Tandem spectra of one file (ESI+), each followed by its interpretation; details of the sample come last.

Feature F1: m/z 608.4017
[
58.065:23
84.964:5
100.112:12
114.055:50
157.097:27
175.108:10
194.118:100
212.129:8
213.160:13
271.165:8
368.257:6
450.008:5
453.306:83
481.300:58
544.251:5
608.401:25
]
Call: Likely formula C31H53N5O7 ([M+H]+, ion C31H54N5O7+). Class: Peptidomimetics. Observed at 35 s.
Fragment ions: 608.401 precursor; 453.306 C23H41N4O5+; 271.165 C13H23N2O4+; 213.160 C11H21N2O2+; 194.118 C11H16NO2+; 175.108 C7H15N2O3+; 157.097 C7H13N2O2+; 114.055 C5H8NO2+; 100.112 C6H14N+; 58.065 C3H8N+
Structure candidates for C31H53N5O7 [M+H]+, most likely first: 0.07 CCC(C)C1NC(=O)C2CCCN2C(=O)C(C(C)CC)OC(=O)CCNC(=O)C(C)N(C)C(=O)C(C(C)CC)N(C)C1=O; 0.06 CCC(C)C1N=C(O)C2CCCN2C(=O)C(CC(C)C)OC(=O)CCN=C(O)C(C)N(C)C(=O)C(C(C)CC)N(C)C1=O; 0.87 not listed

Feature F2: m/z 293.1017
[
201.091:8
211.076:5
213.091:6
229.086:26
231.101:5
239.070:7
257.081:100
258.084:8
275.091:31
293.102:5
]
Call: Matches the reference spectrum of Altenuene. Formula C15H16O6, ion [M+H]+, structure COc1cc(O)c2c(c1)C1=CC(O)C(O)CC1(C)OC2=O. Stereochemistry is not determined. Belongs to Organoheterocyclic compounds > Benzopyrans. Observed at 40 s.
Fragment ions: 293.102 precursor; 275.091 C15H15O5+ loss of H2O; 257.081 C15H13O4+ loss of 2 H2O; 239.070 C15H11O3+ loss of 3 H2O; 231.101 C14H15O3+ loss of CH2O3; 229.086 C14H13O3+ loss of CH2O2 + H2O; 213.091 C14H13O2+ loss of CH4O4; 211.076 C14H11O2+ loss of CH6O4; 201.091 C13H13O2+ loss of C2H4O4

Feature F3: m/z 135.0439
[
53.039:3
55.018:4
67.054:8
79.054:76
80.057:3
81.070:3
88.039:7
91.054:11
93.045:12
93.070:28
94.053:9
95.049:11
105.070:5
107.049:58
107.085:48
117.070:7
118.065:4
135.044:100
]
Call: Ion formula C8H7O2+; adduct and structure open. Observed at 12 s.
Fragment ions: 135.044 precursor; 107.049 C7H7O+ loss of CO; 91.054 C7H7+ loss of CO2; 79.054 C6H7+ loss of C2O2; 55.018 C3H3O+ loss of C5H4O; 53.039 C4H5+ loss of C4H2O2

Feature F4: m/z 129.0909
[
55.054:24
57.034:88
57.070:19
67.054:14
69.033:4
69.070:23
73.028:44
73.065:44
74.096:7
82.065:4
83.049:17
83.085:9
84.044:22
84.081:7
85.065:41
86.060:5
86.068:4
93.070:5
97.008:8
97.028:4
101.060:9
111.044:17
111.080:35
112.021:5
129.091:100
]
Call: Ion formula C7H13O2+; adduct and structure open. Observed at 38 s.
Fragment ions: 129.091 precursor; 111.080 C7H11O+ loss of H2O; 101.060 C5H9O2+ loss of C2H4; 93.070 C7H9+ loss of 2 H2O; 85.065 C5H9O+ loss of C2H4O; 83.085 C6H11+ loss of CH2O2; 83.049 C5H7O+ loss of C2H6O; 73.065 C4H9O+ loss of C3H4O; 73.028 C3H5O2+ loss of C4H8; 69.070 C5H9+ loss of C2H4O2; 69.033 C4H5O+ loss of C3H8O; 67.054 C5H7+ loss of C2H6O2; 57.070 C4H9+ loss of C3H4O2; 57.034 C3H5O+ loss of C4H8O; 55.054 C4H7+ loss of C3H6O2

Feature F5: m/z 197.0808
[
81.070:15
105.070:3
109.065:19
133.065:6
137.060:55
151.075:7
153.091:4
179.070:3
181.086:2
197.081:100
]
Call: Level 3: related to the [M+H]+ ion of Terrein, CCCC1CC(=O)C(=O)C1=O, with +C2H2O (+42.0106 Da). Ion C10H13O4+, neutral C10H12O4. Reads as an acetyl group added. The scaffold is a hypothesis. Observed at 23 s.
Fragment ions: 197.081 precursor; 179.070 C10H11O3+ loss of H2O; 151.075 C9H11O2+ loss of CH2O2; 137.060 C8H9O2+ loss of C2H4O2; 133.065 C9H9O+ loss of CH2O2 + H2O; 109.065 C7H9O+ loss of C3H4O3; 81.070 C6H9+

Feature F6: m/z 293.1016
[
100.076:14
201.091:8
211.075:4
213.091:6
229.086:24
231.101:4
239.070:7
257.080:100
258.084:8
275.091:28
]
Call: Altenuene, COc1cc(O)c2c(c1)C1=CC(O)C(O)CC1(C)OC2=O; C15H16O6, [M+H]+. No standard was run. Observed at 29 s.
Fragment ions: 275.091 C15H15O5+ loss of H2O; 257.080 C15H13O4+ loss of 2 H2O; 239.070 C15H11O3+ loss of 3 H2O; 231.101 C14H15O3+ loss of CH2O3; 229.086 C14H13O3+ loss of CH2O2 + H2O; 213.091 C14H13O2+ loss of CH4O4; 211.075 C14H11O2+ loss of CH6O4; 201.091 C13H13O2+ loss of C2H4O4
Structure candidates for C15H16O6 [M+H]+, most likely first: 0.92 Altenuene, COc1cc(O)c2c(c1)C1=CC(O)C(O)CC1(C)OC2=O; 0.08 not listed

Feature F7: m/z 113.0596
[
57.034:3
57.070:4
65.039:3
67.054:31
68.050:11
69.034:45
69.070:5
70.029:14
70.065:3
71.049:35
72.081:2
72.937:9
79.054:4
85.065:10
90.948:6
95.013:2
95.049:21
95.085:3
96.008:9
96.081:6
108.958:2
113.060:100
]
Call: Ion formula C6H9O2+; adduct and structure open. Observed at 35 s.
Fragment ions: 113.060 precursor; 95.049 C6H7O+ loss of H2O; 85.065 C5H9O+ loss of CO; 71.049 C4H7O+ loss of C2H2O; 69.070 C5H9+ loss of CO2; 69.034 C4H5O+ loss of C2H4O; 67.054 C5H7+ loss of CH2O2; 65.039 C5H5+ loss of CH4O2; 57.070 C4H9+ loss of C2O2; 57.034 C3H5O+ loss of C3H4O
Structure candidates for C6H10O3 [M+H-H2O]+, most likely first: 0.14 (Hydroxyethyl)methacrylate, C=C(C)C(=O)OCCO; 0.86 not listed

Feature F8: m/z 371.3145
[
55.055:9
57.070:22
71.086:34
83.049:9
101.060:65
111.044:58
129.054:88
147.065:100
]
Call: [M+H]+ of Di(2-ethylhexyl) adipate (C22H42O4); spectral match. CCCCC(CC)COC(=O)CCCCC(=O)OCC(CC)CCCC. Class: Lipids and lipid-like molecules > Fatty Acyls. Observed at 35 s.
Fragment ions: 147.065 C6H11O4+; 129.054 C6H9O3+; 111.044 C6H7O2+; 101.060 C5H9O2+; 83.049 C5H7O+; 71.086 C5H11+; 57.070 C4H9+ from *CCCC; 55.055 C4H7+

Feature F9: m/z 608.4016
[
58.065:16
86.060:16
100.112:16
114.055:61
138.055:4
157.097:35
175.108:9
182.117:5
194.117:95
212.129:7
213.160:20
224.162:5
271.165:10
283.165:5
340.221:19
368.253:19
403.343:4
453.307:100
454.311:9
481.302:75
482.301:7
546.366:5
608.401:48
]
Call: Likely formula C31H53N5O7 ([M+H]+, ion C31H54N5O7+). Class: Peptidomimetics. Observed at 22 s.
Fragment ions: 608.401 precursor; 482.301 C28H40N3O4+; 481.302 C24H41N4O6+; 453.307 C23H41N4O5+; 403.343 C24H43N4O+; 283.165 C14H23N2O4+; 271.165 C13H23N2O4+; 213.160 C11H21N2O2+; 212.129 C11H18NO3+; 194.117 C11H16NO2+; 182.117 C10H16NO2+; 175.108 C7H15N2O3+; 157.097 C7H13N2O2+; 138.055 C7H8NO2+; 114.055 C5H8NO2+; 100.112 C6H14N+; 86.060 C4H8NO+; 58.065 C3H8N+
Structure candidates for C31H53N5O7 [M+H]+, most likely first: 0.07 CCC(C)C1NC(=O)C2CCCN2C(=O)C(C(C)CC)OC(=O)CCNC(=O)C(C)N(C)C(=O)C(C(C)CC)N(C)C1=O; 0.06 CCC(C)C1N=C(O)C2CCCN2C(=O)C(CC(C)C)OC(=O)CCN=C(O)C(C)N(C)C(=O)C(C(C)CC)N(C)C1=O; 0.87 not listed

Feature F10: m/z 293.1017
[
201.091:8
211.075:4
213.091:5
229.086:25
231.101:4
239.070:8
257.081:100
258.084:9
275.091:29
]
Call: [M+H]+ of C15H16O6. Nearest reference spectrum Altenuene, COc1cc(O)c2c(c1)C1=CC(O)C(O)CC1(C)OC2=O; the fit is partial, so an isomer is as likely. Compound class: Organoheterocyclic compounds > Benzopyrans. Observed at 5 s.
Fragment ions: 275.091 C15H15O5+ loss of H2O; 257.081 C15H13O4+ loss of 2 H2O; 239.070 C15H11O3+ loss of 3 H2O; 231.101 C14H15O3+ loss of CH2O3; 229.086 C14H13O3+ loss of CH2O2 + H2O; 213.091 C14H13O2+ loss of CH4O4; 211.075 C14H11O2+ loss of CH6O4; 201.091 C13H13O2+ loss of C2H4O4

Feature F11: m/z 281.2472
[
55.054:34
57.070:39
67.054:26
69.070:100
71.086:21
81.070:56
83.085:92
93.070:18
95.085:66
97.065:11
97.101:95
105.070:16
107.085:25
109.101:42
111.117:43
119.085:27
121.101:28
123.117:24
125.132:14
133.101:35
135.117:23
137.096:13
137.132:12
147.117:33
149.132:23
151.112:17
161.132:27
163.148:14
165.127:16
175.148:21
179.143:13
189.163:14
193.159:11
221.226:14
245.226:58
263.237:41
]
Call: Ion formula C18H33O2+; adduct and structure open. Class: Fatty Acyls. Observed at 3 s.
Fragment ions: 263.237 C18H31O+ loss of H2O; 245.226 C18H29+ loss of 2 H2O; 221.226 C16H29+ loss of C2H4O2; 193.159 C13H21O+ loss of C5H12O; 179.143 C12H19O+; 165.127 C11H17O+; 163.148 C12H19+; 151.112 C10H15O+; 149.132 C11H17+; 147.117 C11H15+; 137.132 C10H17+; 137.096 C9H13O+; 135.117 C10H15+; 133.101 C10H13+; 125.132 C9H17+; 123.117 C9H15+; 119.085 C9H11+; 111.117 C8H15+; 109.101 C8H13+; 107.085 C8H11+; 105.070 C8H9+; 97.101 C7H13+; 97.065 C6H9O+; 95.085 C7H11+; 93.070 C7H9+; 83.085 C6H11+; 81.070 C6H9+; 71.086 C5H11+; 69.070 C5H9+; 67.054 C5H7+; 57.070 C4H9+; 55.054 C4H7+

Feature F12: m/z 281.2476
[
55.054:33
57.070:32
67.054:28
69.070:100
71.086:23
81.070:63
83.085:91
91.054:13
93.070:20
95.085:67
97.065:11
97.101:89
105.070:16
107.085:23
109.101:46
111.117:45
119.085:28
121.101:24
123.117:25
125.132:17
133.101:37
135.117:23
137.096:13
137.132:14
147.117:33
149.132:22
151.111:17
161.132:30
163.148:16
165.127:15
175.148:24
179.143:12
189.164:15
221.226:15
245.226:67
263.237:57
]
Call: Ion formula C18H33O2+; adduct and structure open. Class: Fatty Acyls. Observed at 13 s.
Fragment ions: 263.237 C18H31O+ loss of H2O; 245.226 C18H29+ loss of 2 H2O; 221.226 C16H29+ loss of C2H4O2; 179.143 C12H19O+; 165.127 C11H17O+; 163.148 C12H19+; 151.111 C10H15O+; 149.132 C11H17+; 147.117 C11H15+; 137.132 C10H17+; 137.096 C9H13O+; 135.117 C10H15+; 133.101 C10H13+; 125.132 C9H17+; 123.117 C9H15+; 119.085 C9H11+; 111.117 C8H15+; 109.101 C8H13+; 107.085 C8H11+; 105.070 C8H9+; 97.101 C7H13+; 97.065 C6H9O+; 95.085 C7H11+; 93.070 C7H9+; 91.054 C7H7+; 83.085 C6H11+; 81.070 C6H9+; 71.086 C5H11+; 69.070 C5H9+; 67.054 C5H7+; 57.070 C4H9+; 55.054 C4H7+

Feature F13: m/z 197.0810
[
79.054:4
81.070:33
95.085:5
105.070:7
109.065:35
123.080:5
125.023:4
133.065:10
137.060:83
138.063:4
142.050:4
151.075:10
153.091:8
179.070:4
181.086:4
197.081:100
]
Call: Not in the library, but it fragments like Terrein (CCCC1CC(=O)C(=O)C1=O) offset by +42.0106 = +C2H2O. So [M+H]+ of C10H12O4. Most simply an acetyl group added, position undetermined. The scaffold is a hypothesis. Observed at 13 s.
Fragment ions: 197.081 precursor; 179.070 C10H11O3+ loss of H2O; 151.075 C9H11O2+ loss of CH2O2; 137.060 C8H9O2+ loss of C2H4O2; 133.065 C9H9O+ loss of CH2O2 + H2O; 123.080 C8H11O+ loss of C2H2O3; 109.065 C7H9O+ loss of C3H4O3; 81.070 C6H9+; 79.054 C6H7+

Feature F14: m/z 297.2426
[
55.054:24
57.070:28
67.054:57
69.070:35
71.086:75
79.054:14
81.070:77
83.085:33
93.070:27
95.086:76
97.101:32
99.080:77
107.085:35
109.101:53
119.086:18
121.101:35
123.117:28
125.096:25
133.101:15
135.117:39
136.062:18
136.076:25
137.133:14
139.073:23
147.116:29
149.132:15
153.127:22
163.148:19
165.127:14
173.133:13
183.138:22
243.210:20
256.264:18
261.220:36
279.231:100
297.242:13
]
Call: Ion formula C18H33O3+; adduct and structure open. Observed at 22 s.
Fragment ions: 297.242 precursor; 279.231 C18H31O2+ loss of H2O; 261.220 C18H29O+ loss of 2 H2O; 243.210 C18H27+ loss of 3 H2O; 183.138 C11H19O2+; 165.127 C11H17O+; 163.148 C12H19+; 153.127 C10H17O+; 149.132 C11H17+; 147.116 C11H15+; 137.133 C10H17+; 135.117 C10H15+; 133.101 C10H13+; 125.096 C8H13O+; 123.117 C9H15+; 119.086 C9H11+; 109.101 C8H13+; 107.085 C8H11+; 99.080 C6H11O+; 97.101 C7H13+; 95.086 C7H11+; 93.070 C7H9+; 83.085 C6H11+; 81.070 C6H9+; 79.054 C6H7+; 71.086 C5H11+; 69.070 C5H9+; 67.054 C5H7+; 57.070 C4H9+; 55.054 C4H7+

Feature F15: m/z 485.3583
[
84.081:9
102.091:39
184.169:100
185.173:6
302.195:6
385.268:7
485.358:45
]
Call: Likely formula C26H48N2O6 ([M+H]+, ion C26H49N2O6+). Class: Piperidines. Observed at 30 s.
Fragment ions: 485.358 precursor; 385.268 C20H37N2O5+; 184.169 C11H22NO+; 102.091 C5H12NO+; 84.081 C5H10N+
Structure candidates for C26H48N2O6 [M+H]+, most likely first: 0.49 CC1(C)CC(OC(=O)CCC(=O)OC2CC(C)(C)N(CCO)C(C)(C)C2)CC(C)(C)N1CCO; 0.05 CCON1C(C)(C)CC(OC(=O)CCC(=O)OC2CC(C)(C)N(OCC)C(C)(C)C2)CC1(C)C; 0.46 not listed

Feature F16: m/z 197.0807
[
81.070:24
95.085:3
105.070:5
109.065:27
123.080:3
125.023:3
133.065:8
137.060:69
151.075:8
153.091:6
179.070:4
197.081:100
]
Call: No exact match. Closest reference: Terrein, CCCC1CC(=O)C(=O)C1=O ([M+H]+ 155.0703), shifted by +42.0106 (+C2H2O). Ion C10H13O4+, neutral C10H12O4. Reads as an acetyl group added. The formula is firmer than the structure. Observed at 34 s.
Fragment ions: 197.081 precursor; 179.070 C10H11O3+ loss of H2O; 151.075 C9H11O2+ loss of CH2O2; 137.060 C8H9O2+ loss of C2H4O2; 133.065 C9H9O+ loss of CH2O2 + H2O; 123.080 C8H11O+ loss of C2H2O3; 109.065 C7H9O+ loss of C3H4O3; 81.070 C6H9+

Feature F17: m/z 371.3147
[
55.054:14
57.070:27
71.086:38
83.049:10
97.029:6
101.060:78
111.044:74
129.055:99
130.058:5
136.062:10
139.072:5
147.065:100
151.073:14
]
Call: Putatively Di(2-ethylhexyl) adipate (C22H42O4, [M+H]+): CCCCC(CC)COC(=O)CCCCC(=O)OCC(CC)CCCC. Compound class: Lipids and lipid-like molecules > Fatty Acyls. Observed at 24 s.
Fragment ions: 147.065 C6H11O4+; 129.055 C6H9O3+; 111.044 C6H7O2+; 101.060 C5H9O2+; 83.049 C5H7O+; 71.086 C5H11+; 57.070 C4H9+ from *CCCC; 55.054 C4H7+

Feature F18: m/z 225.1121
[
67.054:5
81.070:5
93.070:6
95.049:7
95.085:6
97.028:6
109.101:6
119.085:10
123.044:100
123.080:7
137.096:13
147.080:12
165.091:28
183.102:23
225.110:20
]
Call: Ion formula C12H17O4+; adduct and structure open. Observed at 21 s.
Fragment ions: 225.110 precursor; 183.102 C10H15O3+ loss of C2H2O; 165.091 C10H13O2+ loss of C2H4O2; 147.080 C10H11O+ loss of C2H6O3; 137.096 C9H13O+ loss of C3H4O3; 123.080 C8H11O+; 123.044 C7H7O2+; 119.085 C9H11+; 109.101 C8H13+; 97.028 C5H5O2+; 95.085 C7H11+; 95.049 C6H7O+; 93.070 C7H9+; 81.070 C6H9+; 67.054 C5H7+

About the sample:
Source: Alternaria
Mass spectrometer: Q Exactive
Preparation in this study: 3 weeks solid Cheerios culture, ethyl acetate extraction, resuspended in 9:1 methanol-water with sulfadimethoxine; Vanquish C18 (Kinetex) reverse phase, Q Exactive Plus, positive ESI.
Time: 3 weeks
Method: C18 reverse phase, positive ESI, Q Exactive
Extract: ethyl acetate
Material: fungal culture extract
Title: Chemical and Genetic Fungal Diversity
